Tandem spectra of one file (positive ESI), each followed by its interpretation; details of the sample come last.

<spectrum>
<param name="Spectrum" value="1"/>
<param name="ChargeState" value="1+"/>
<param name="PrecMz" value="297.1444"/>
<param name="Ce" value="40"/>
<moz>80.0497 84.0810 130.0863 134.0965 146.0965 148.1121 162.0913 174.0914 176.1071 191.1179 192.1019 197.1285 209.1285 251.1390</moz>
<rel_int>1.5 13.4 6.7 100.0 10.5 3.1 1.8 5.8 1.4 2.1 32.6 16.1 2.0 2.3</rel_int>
<assignment>"" "C5H10N+" "C6H12NO2+ loss of C8H9NO3" "C9H12N+ loss of C5H9NO5" "C10H12N+ loss of C4H9NO5" "" "" "C11H12NO+ loss of C3H9NO4" "" "" "C11H14NO2+ loss of C3H7NO3" "C10H17N2O2+ loss of C4H4O3" "" ""</assignment>
</spectrum>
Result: Ion C14H21N2O5+, likely [M+H]+ of C14H20N2O5; structure open. Likely class: Carboxylic acids and derivatives.
Structure candidates for C14H20N2O5 [M+H]+, most likely first: 0.11 CC(=O)NC(CCCCn1cccc1C(=O)CO)C(=O)O (in silico); 0.03 CC(=O)NC(CCCCn1c(C=O)ccc1CO)C(=O)O (in silico); 0.86 other

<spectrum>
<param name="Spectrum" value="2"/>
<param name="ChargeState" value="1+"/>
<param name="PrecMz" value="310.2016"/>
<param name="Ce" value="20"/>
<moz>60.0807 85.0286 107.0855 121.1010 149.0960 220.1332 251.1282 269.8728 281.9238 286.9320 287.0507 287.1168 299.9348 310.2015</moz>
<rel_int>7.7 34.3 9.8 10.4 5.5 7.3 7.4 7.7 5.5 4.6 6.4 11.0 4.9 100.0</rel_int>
<assignment>"C3H10N+" "C4H5O2+" "C8H11+" "C9H13+ loss of C8H15NO4" "C10H13O+ loss of C7H15NO3" "C13H18NO2+ loss of C4H10O2" "C14H19O4+ loss of C3H9N" "" "" "" "" "" "" "precursor"</assignment>
</spectrum>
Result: acylcarnitine; CAR 10:3; C17H27NO4; [M+H]+.

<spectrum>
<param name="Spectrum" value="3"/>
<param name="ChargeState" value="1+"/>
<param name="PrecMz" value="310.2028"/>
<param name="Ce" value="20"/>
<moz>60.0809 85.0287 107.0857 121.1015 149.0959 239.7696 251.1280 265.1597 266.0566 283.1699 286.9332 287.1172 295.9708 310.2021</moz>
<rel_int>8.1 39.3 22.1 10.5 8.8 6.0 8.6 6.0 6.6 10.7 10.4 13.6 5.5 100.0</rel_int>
<assignment>"C3H10N+" "C4H5O2+" "C8H11+" "C9H13+ loss of C8H15NO4" "C10H13O+ loss of C7H15NO3" "" "C14H19O4+ loss of C3H9N" "" "" "" "" "" "" "precursor"</assignment>
</spectrum>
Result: CAR 10:3, C17H27NO4, [M+H]+; acylcarnitine by its class-specific fragments. Double-bond position and branching are not determined.

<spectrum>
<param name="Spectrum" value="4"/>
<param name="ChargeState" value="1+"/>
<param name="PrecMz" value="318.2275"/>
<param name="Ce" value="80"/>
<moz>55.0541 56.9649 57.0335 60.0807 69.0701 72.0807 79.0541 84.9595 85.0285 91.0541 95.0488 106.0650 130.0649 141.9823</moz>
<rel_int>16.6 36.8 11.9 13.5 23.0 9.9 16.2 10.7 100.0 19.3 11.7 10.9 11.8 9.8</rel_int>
<assignment>"C4H7+" "" "C3H5O+" "C3H10N+" "C5H9+" "C4H10N+" "C6H7+" "" "C4H5O2+" "C7H7+" "C6H7O+" "C7H8N+" "C9H8N+ loss of C7H24O5" ""</assignment>
</spectrum>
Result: Fragments are those of a acylcarnitine. Mass fits CAR 9:0;O, C16H31NO5, as [M+H]+. Only the carbons, unsaturation and extra oxygens of the chain are known.

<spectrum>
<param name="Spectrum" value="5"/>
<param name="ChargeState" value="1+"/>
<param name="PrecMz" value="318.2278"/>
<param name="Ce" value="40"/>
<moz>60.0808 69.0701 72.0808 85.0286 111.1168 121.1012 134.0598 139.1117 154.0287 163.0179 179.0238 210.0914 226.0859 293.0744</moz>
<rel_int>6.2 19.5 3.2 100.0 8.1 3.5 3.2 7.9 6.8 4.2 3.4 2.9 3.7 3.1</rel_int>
<assignment>"C3H10N+" "C5H9+" "" "C4H5O2+" "C8H15+" "" "" "C9H15O+ loss of C7H17NO4" "" "" "" "" "" ""</assignment>
</spectrum>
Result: Fragments are those of a acylcarnitine. Mass fits CAR 9:0;O, C16H31NO5, as [M+H]+. The places of the oxygens and of any double bond are not determined.

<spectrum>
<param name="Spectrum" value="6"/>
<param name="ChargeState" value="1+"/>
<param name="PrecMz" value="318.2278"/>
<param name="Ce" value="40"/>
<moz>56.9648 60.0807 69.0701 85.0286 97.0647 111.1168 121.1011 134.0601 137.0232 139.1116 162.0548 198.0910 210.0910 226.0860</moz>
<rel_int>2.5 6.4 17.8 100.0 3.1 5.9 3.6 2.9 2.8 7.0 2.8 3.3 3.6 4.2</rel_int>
<assignment>"" "C3H10N+" "C5H9+" "C4H5O2+" "" "C8H15+" "" "" "" "C9H15O+ loss of C7H17NO4" "" "" "" ""</assignment>
</spectrum>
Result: acylcarnitine; CAR 9:0;O; C16H31NO5; [M+H]+. The places of the oxygens and of any double bond are not determined.

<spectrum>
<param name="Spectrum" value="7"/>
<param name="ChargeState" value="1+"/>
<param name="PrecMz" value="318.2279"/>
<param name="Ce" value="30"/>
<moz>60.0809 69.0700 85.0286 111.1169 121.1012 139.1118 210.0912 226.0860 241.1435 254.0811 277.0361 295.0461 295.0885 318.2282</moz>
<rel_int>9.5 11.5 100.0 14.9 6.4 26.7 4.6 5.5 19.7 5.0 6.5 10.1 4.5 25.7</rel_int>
<assignment>"C3H10N+" "C5H9+" "C4H5O2+" "C8H15+" "C9H13+ loss of C7H19NO5" "C9H15O+ loss of C7H17NO4" "" "" "C13H21O4+ loss of C3H11NO" "" "" "" "" "precursor"</assignment>
</spectrum>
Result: Fragments are those of a acylcarnitine. Mass fits CAR 9:0;O, C16H31NO5, as [M+H]+.

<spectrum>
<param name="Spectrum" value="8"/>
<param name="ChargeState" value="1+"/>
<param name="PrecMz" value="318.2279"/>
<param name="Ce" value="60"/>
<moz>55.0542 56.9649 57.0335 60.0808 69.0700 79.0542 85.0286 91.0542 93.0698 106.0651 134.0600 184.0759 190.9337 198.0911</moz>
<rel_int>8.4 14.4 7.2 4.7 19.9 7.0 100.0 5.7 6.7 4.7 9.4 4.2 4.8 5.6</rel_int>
<assignment>"C4H7+" "" "C3H5O+" "C3H10N+" "C5H9+" "C6H7+" "C4H5O2+" "C7H7+" "C7H9+" "C7H8N+" "C8H8NO+ loss of C8H24O4" "" "" ""</assignment>
</spectrum>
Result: [M+H]+ of CAR 9:0;O, C16H31NO5 (rule-based lipid annotation). Only the carbons, unsaturation and extra oxygens of the chain are known.

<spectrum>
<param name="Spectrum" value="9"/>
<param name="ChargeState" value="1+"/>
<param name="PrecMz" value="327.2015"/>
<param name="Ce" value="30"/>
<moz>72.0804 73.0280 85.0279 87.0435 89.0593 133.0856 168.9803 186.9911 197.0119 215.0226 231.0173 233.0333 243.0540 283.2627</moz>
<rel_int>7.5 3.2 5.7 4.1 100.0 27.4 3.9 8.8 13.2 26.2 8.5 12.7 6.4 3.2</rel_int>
<assignment>"" "" "C4H5O2+" "C4H7O2+" "C4H9O2+" "C6H13O3+ loss of C8H18O5" "" "" "" "" "" "" "" ""</assignment>
</spectrum>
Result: [M+H]+ of C14H30O8: heptaethylene glycol, OCCOCCOCCOCCOCCOCCOCCO. Likely class: Organooxygen compounds.
Structure candidates for C14H30O8 [M+H]+, most likely first: 1.00 heptaethylene glycol, OCCOCCOCCOCCOCCOCCOCCO; 0.00 other

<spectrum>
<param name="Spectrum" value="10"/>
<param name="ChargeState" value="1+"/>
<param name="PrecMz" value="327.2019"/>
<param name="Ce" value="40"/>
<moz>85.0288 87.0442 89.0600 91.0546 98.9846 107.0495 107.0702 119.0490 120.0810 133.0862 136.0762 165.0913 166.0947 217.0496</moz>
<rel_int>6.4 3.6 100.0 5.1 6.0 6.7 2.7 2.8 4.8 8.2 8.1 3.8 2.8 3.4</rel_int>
<assignment>"C4H5O2+" "" "C4H9O2+" "C7H7+" "" "C7H7O+" "" "" "" "C6H13O3+ loss of C8H18O5" "" "" "" ""</assignment>
</spectrum>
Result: [M+H]+ of C14H30O8: heptaethylene glycol, OCCOCCOCCOCCOCCOCCOCCO. Likely class: Organooxygen compounds.
Structure candidates for C14H30O8 [M+H]+, most likely first: 0.93 heptaethylene glycol, OCCOCCOCCOCCOCCOCCOCCO; 0.07 other

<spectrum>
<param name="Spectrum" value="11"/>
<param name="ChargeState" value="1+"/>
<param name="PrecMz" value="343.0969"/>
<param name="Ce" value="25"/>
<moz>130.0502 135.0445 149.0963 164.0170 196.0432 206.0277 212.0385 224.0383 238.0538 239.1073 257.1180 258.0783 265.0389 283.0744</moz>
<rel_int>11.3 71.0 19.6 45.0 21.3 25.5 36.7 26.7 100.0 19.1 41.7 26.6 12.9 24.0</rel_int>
<assignment>"C5H8NO3+" "C8H7O2+" "C10H13O+ loss of C4H6N2O5S" "C8H6NOS+ loss of C6H13NO5" "C9H10NO2S+ loss of C5H9NO4" "C10H8NO2S+ loss of C4H11NO4" "C9H10NO3S+ loss of C5H9NO3" "C10H10NO3S+ loss of C4H9NO3" "C11H12NO3S+ loss of C3H7NO3" "" "" "" "" "C12H15N2O4S+ loss of C2H4O2"</assignment>
</spectrum>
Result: Ion C14H19N2O6S+, likely [M+H]+ of C14H18N2O6S; structure open. Likely class: Carboxylic acids and derivatives.

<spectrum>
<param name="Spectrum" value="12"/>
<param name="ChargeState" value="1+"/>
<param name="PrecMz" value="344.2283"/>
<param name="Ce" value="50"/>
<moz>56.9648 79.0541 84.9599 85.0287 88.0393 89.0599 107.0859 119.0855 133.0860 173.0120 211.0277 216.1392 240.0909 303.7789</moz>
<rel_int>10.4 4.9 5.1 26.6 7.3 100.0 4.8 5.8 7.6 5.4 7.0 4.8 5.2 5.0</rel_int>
<assignment>"" "C6H7+" "" "C4H5O2+" "" "C4H9O2+" "C8H11+" "C9H11+" "C6H13O3+" "" "" "" "" ""</assignment>
</spectrum>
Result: [M+NH4]+ of C14H30O8: heptaethylene glycol, OCCOCCOCCOCCOCCOCCOCCO. Likely class: Organooxygen compounds.
Structure candidates for C14H30O8 [M+NH4]+, most likely first: 0.90 heptaethylene glycol, OCCOCCOCCOCCOCCOCCOCCO; 0.10 other

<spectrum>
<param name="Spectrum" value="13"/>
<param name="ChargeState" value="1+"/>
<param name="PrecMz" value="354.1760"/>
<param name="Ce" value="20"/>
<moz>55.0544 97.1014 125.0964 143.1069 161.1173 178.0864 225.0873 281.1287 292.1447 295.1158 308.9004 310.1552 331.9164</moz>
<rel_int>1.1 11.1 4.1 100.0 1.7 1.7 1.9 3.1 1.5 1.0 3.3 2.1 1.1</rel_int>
<assignment>"" "C7H13+" "C8H13O+" "C8H15O2+" "" "" "" "" "" "" "" "" ""</assignment>
</spectrum>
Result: Ion C14H28NO9+, likely [M+NH4]+ of C14H24O9; structure open.

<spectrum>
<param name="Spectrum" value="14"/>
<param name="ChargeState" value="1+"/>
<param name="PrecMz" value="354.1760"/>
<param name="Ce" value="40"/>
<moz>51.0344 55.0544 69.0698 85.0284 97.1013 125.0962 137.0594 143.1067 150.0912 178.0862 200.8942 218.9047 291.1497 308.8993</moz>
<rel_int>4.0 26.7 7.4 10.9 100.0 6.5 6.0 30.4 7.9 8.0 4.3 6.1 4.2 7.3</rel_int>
<assignment>"" "C4H7+" "C5H9+" "C4H5O2+" "C7H13+" "C8H13O+" "C8H9O2+" "C8H15O2+" "C9H12NO+" "C10H12NO2+ loss of C4H16O7" "" "" "" ""</assignment>
</spectrum>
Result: Ion C14H28NO9+, likely [M+NH4]+ of C14H24O9; structure open.

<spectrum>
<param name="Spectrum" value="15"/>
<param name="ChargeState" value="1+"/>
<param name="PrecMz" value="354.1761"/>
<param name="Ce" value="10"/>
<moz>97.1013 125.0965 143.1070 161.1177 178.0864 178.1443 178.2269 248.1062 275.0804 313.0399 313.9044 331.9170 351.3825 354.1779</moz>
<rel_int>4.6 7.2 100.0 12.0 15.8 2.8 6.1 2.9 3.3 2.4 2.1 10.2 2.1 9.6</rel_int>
<assignment>"C7H13+" "C8H13O+" "C8H15O2+" "C8H17O3+ loss of C6H11NO6" "C10H12NO2+ loss of C4H16O7" "" "" "" "" "" "" "" "" "precursor"</assignment>
</spectrum>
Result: Ion C14H28NO9+, likely [M+NH4]+ of C14H24O9; structure open.

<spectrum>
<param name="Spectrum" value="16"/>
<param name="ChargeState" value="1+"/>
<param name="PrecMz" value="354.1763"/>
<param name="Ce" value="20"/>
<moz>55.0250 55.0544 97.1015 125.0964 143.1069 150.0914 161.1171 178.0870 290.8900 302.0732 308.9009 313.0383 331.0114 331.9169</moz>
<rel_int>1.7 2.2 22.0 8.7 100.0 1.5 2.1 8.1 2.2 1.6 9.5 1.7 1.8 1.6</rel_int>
<assignment>"" "" "C7H13+" "C8H13O+" "C8H15O2+" "" "" "C10H12NO2+ loss of C4H16O7" "" "" "" "" "" ""</assignment>
</spectrum>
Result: Ion C14H28NO9+, likely [M+NH4]+ of C14H24O9; structure open.

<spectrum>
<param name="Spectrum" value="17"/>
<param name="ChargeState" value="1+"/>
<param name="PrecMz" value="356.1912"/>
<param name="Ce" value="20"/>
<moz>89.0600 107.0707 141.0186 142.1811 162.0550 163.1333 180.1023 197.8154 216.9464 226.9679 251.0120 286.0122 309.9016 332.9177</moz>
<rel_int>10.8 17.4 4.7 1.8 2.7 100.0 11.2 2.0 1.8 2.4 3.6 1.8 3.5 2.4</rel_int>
<assignment>"C4H9O2+" "C4H11O3+" "C6H5O4+" "" "" "C8H19O3+ loss of C6H11NO6" "C10H14NO2+ loss of C4H16O7" "" "" "" "" "" "" ""</assignment>
</spectrum>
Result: Ion C14H30NO9+, likely [M+NH4]+ of C14H26O9; structure open. Likely class: Organooxygen compounds.
Structure candidates for C14H26O9 [M+NH4]+, most likely first: 0.19 CCCCOCCOCCOC1OC(C(=O)O)C(O)C(O)C1O (in silico); 0.81 other

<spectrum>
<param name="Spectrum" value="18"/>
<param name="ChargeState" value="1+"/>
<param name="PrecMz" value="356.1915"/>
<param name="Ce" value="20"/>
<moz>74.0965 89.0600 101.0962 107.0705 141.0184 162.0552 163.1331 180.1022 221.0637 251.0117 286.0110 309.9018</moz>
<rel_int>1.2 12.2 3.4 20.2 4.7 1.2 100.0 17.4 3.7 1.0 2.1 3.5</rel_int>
<assignment>"" "C4H9O2+" "" "C4H11O3+" "C6H5O4+" "" "C8H19O3+ loss of C6H11NO6" "C10H14NO2+ loss of C4H16O7" "" "" "" ""</assignment>
</spectrum>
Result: Ion C14H30NO9+, likely [M+NH4]+ of C14H26O9; structure open. Likely class: Organooxygen compounds.
Structure candidates for C14H26O9 [M+NH4]+, most likely first: 0.19 CCCCOCCOCCOC1OC(C(=O)O)C(O)C(O)C1O (in silico); 0.81 other

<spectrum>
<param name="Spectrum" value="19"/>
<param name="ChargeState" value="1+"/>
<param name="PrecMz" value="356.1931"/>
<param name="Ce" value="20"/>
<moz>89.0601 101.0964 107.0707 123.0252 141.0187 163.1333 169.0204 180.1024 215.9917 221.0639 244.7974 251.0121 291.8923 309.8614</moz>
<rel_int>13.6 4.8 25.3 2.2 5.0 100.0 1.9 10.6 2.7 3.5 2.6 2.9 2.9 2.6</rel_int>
<assignment>"C4H9O2+" "C6H13O+" "C4H11O3+" "" "C6H5O4+" "C8H19O3+ loss of C6H11NO6" "" "C10H14NO2+ loss of C4H16O7" "" "" "" "" "" ""</assignment>
</spectrum>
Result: Ion C14H30NO9+, likely [M+NH4]+ of C14H26O9; structure open. Likely class: Organooxygen compounds.
Structure candidates for C14H26O9 [M+NH4]+, most likely first: 0.22 CCCCOCCOCCOC1OC(C(=O)O)C(O)C(O)C1O (in silico); 0.78 other

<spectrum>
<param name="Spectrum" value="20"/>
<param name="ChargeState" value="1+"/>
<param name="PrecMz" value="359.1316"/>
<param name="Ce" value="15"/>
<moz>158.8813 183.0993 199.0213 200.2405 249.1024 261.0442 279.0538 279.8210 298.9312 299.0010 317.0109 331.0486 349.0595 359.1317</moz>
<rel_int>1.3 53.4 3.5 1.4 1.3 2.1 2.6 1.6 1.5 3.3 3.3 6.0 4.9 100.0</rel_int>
<assignment>"" "C8H16NaO3+ loss of C6H8O6" "C6H8NaO6+ loss of C8H16O3" "" "" "" "" "" "" "" "" "" "" "precursor"</assignment>
</spectrum>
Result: Ion C14H24NaO9+, likely [M+Na]+ of C14H24O9; structure open.

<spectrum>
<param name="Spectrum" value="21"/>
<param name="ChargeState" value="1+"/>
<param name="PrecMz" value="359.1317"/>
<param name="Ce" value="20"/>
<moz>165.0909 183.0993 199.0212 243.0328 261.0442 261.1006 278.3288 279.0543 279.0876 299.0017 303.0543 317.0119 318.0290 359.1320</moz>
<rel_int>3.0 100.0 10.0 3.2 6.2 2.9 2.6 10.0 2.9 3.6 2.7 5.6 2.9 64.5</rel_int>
<assignment>"" "C8H16NaO3+ loss of C6H8O6" "C6H8NaO6+ loss of C8H16O3" "" "" "" "" "" "" "" "" "" "" "precursor"</assignment>
</spectrum>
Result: Ion C14H24NaO9+, likely [M+Na]+ of C14H24O9; structure open.

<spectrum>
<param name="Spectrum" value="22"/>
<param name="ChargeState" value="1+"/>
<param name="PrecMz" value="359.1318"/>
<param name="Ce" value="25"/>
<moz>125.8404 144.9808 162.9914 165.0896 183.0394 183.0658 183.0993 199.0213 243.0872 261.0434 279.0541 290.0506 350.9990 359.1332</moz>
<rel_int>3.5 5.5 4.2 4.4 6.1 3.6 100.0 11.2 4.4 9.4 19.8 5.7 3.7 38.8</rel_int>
<assignment>"" "" "" "C8H14NaO2+ loss of C6H10O7" "" "" "C8H16NaO3+ loss of C6H8O6" "C6H8NaO6+ loss of C8H16O3" "C11H15O6+ loss of C3H9NaO3" "" "" "" "" "precursor"</assignment>
</spectrum>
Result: Ion C14H24NaO9+, likely [M+Na]+ of C14H24O9; structure open.

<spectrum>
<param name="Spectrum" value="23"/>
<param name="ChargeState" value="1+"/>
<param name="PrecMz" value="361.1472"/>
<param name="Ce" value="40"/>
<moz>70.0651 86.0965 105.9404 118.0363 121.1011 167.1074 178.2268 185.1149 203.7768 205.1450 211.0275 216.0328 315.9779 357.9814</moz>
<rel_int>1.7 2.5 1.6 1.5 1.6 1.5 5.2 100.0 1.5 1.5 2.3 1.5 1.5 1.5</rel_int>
<assignment>"" "" "" "" "" "" "" "C8H18NaO3+ loss of C6H8O6" "" "" "" "" "" ""</assignment>
</spectrum>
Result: Ion C14H26NaO9+, likely [M+Na]+ of C14H26O9; structure open. Likely class: Organooxygen compounds. This ion alone may not settle the call.

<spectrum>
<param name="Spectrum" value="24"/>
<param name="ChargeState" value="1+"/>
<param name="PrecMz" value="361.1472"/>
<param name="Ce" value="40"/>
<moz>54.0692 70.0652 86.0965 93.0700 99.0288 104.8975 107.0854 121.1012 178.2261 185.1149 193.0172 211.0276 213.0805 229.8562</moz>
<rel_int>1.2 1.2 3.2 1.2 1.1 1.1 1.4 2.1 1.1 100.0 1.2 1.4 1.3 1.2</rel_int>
<assignment>"" "" "" "" "" "" "" "" "" "C8H18NaO3+ loss of C6H8O6" "" "" "" ""</assignment>
</spectrum>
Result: Ion C14H26NaO9+, likely [M+Na]+ of C14H26O9; structure open. Likely class: Organooxygen compounds. This ion alone may not settle the call.

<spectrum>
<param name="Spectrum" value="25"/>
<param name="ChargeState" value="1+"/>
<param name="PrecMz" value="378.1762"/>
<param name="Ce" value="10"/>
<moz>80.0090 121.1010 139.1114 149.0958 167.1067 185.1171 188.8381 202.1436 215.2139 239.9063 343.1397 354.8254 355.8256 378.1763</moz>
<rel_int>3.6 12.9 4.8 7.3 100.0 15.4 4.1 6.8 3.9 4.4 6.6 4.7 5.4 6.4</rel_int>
<assignment>"" "C9H13+" "C9H15O+" "C10H13O+" "C10H15O2+" "C10H17O3+ loss of C6H11NO6" "" "C10H20NO3+ loss of C6H8O6" "" "" "C16H23O8+ loss of H2O + NH3" "" "" "precursor"</assignment>
</spectrum>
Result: Ion C16H28NO9+, likely [M+NH4]+ of C16H24O9; structure open.

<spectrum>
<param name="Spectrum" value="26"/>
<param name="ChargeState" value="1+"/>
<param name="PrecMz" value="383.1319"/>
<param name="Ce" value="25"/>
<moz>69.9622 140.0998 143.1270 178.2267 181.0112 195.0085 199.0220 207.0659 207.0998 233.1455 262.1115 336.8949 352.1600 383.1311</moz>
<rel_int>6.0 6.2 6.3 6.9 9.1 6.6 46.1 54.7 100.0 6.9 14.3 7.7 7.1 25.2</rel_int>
<assignment>"" "" "" "" "C6H6NaO5+" "" "C6H8NaO6+ loss of C10H16O3" "C11H11O4+ loss of C5H13NaO5" "C10H16NaO3+ loss of C6H8O6" "" "" "" "" "precursor"</assignment>
</spectrum>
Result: Ion C16H24NaO9+, likely [M+Na]+ of C16H24O9; structure open.

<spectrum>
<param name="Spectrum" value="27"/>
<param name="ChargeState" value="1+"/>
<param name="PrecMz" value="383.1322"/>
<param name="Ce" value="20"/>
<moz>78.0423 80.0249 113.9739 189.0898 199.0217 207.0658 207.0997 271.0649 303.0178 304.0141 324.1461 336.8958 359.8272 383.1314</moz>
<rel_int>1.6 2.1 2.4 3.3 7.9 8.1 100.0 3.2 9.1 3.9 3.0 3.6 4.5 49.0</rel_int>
<assignment>"" "" "" "" "C6H8NaO6+ loss of C10H16O3" "C11H11O4+ loss of C5H13NaO5" "C10H16NaO3+ loss of C6H8O6" "" "" "" "" "" "" "precursor"</assignment>
</spectrum>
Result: Ion C16H24NaO9+, likely [M+Na]+ of C16H24O9; structure open.
Structure candidates for C16H24O9 [M+Na]+, most likely first: 0.11 CC(=CC1C(C(=O)OC2OC(C(=O)O)C(O)C(O)C2O)C1(C)C)CO; 0.89 other

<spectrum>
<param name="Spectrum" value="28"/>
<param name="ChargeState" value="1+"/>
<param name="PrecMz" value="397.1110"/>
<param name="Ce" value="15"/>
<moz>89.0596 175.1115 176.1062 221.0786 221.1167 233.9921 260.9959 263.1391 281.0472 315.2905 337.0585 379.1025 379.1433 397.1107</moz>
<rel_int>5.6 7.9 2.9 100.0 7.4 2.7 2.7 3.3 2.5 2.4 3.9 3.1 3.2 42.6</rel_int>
<assignment>"C4H9O2+" "C12H15O+" "" "C10H14NaO4+ loss of C6H8O6" "C13H17O3+ loss of C3H5NaO7" "" "" "" "" "" "" "" "" "precursor"</assignment>
</spectrum>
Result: Ion C16H22NaO10+, likely [M+Na]+ of C16H22O10; structure open.

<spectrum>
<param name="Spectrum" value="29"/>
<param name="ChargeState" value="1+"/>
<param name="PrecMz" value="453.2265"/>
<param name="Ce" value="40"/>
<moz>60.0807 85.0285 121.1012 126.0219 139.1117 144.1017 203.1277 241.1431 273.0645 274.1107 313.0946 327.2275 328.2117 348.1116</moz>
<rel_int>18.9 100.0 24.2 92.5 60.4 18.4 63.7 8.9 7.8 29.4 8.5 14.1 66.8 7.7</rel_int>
<assignment>"C3H10N+" "C4H5O2+" "C9H13+" "C2H8NO3S+" "C9H15O+" "C7H14NO2+" "C10H19O4+" "C13H21O4+" "C8H17O8S+ loss of C11H20N2" "C12H20NO4S+ loss of C7H17NO4" "" "C17H31N2O4+ loss of C2H6O4S" "C17H30NO5+ loss of C2H7NO3S" ""</assignment>
</spectrum>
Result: Ion C19H37N2O8S+, likely [M+H]+ of C19H36N2O8S; structure open. Likely class: Fatty Acyls.
Structure candidates for C19H36N2O8S [M+H]+, most likely first: 0.11 C[N+](C)(C)CC(CC(=O)[O-])OC(=O)CCCCCCCCC(=O)NCCS(=O)(=O)O (in silico); 0.04 CCCCCCCC(C(=O)NCCS(=O)(=O)O)C(=O)OC(CC(=O)[O-])C[N+](C)(C)C (in silico); 0.85 other

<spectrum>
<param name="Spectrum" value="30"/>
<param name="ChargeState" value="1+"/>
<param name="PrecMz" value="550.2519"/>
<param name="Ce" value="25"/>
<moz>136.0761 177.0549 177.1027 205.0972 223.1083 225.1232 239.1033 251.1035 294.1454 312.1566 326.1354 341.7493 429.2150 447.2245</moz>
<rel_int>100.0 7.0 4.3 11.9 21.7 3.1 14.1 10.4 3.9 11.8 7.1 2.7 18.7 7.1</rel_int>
<assignment>"C8H10NO+" "C10H9O3+" "C10H13N2O+" "C11H13N2O2+" "C11H15N2O3+" "" "C11H15N2O4+" "C12H15N2O4+" "" "C14H22N3O5+" "C14H20N3O6+" "" "" "C22H31N4O6+ loss of C3H5NO3"</assignment>
</spectrum>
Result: Ion C25H36N5O9+, likely [M+H]+ of C25H35N5O9; structure open. Likely class: Polypeptides.
Structure candidates for C25H35N5O9 [M+H]+, most likely first: 0.12 CC(C)CC(NC(=O)C1CCC(=O)N1)C(=O)NC(CO)C(=O)NC(Cc1ccc(O)cc1)C(=O)NCC(=O)O (in silico); 0.04 CCC(C)C(NC(=O)C1CCC(=O)N1)C(=O)NC(CO)C(=O)NC(Cc1ccc(O)cc1)C(=O)NCC(=O)O (in silico); 0.84 other

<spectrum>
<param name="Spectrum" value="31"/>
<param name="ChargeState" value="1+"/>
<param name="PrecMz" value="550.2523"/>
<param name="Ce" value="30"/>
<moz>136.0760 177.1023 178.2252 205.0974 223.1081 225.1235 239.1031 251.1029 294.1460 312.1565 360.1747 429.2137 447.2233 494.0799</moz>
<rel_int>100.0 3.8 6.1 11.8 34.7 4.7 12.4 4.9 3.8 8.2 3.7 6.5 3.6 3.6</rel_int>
<assignment>"C8H10NO+" "" "" "C11H13N2O2+" "C11H15N2O3+" "C11H17N2O3+" "C11H15N2O4+" "C12H15N2O4+" "" "C14H22N3O5+" "" "" "" ""</assignment>
</spectrum>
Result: Ion C25H36N5O9+, likely [M+H]+ of C25H35N5O9; structure open. Likely class: Polypeptides.
Structure candidates for C25H35N5O9 [M+H]+, most likely first: 0.12 CC(C)CC(NC(=O)C1CCC(=O)N1)C(=O)NC(CO)C(=O)NC(Cc1ccc(O)cc1)C(=O)NCC(=O)O (in silico); 0.04 CCC(C)C(NC(=O)C1CCC(=O)N1)C(=O)NC(CO)C(=O)NC(Cc1ccc(O)cc1)C(=O)NCC(=O)O (in silico); 0.84 other

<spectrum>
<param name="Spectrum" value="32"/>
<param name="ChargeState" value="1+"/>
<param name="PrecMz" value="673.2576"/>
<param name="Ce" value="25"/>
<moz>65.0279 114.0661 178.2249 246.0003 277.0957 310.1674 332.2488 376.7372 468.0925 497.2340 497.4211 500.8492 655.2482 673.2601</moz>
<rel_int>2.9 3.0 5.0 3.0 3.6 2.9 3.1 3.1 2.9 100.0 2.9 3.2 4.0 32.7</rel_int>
<assignment>"" "" "" "" "" "" "" "" "" "" "" "" "C27H37F2N8O7S+ loss of H2O" "precursor"</assignment>
</spectrum>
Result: Formula C27H38F2N8O8S ([M+H]+), rings plus double bonds: 12. No structure assigned.

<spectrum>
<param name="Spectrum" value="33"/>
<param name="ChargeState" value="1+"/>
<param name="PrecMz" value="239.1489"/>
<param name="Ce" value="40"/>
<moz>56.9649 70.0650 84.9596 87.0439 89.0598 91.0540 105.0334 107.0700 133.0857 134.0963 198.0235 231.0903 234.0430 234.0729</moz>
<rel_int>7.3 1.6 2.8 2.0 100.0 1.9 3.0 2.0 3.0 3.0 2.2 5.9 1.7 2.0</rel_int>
<assignment>"" "" "" "" "C4H9O2+ loss of C6H14O4" "" "" "" "" "" "" "" "" ""</assignment>
</spectrum>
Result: Ion C10H23O6+, likely [M+H]+ of C10H22O6; structure open.
Structure candidates for C10H22O6 [M+H]+, most likely first: 0.43 pentaethylene glycol, OCCOCCOCCOCCOCCO; 0.57 other

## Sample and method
Study organism: Homo sapiens
Data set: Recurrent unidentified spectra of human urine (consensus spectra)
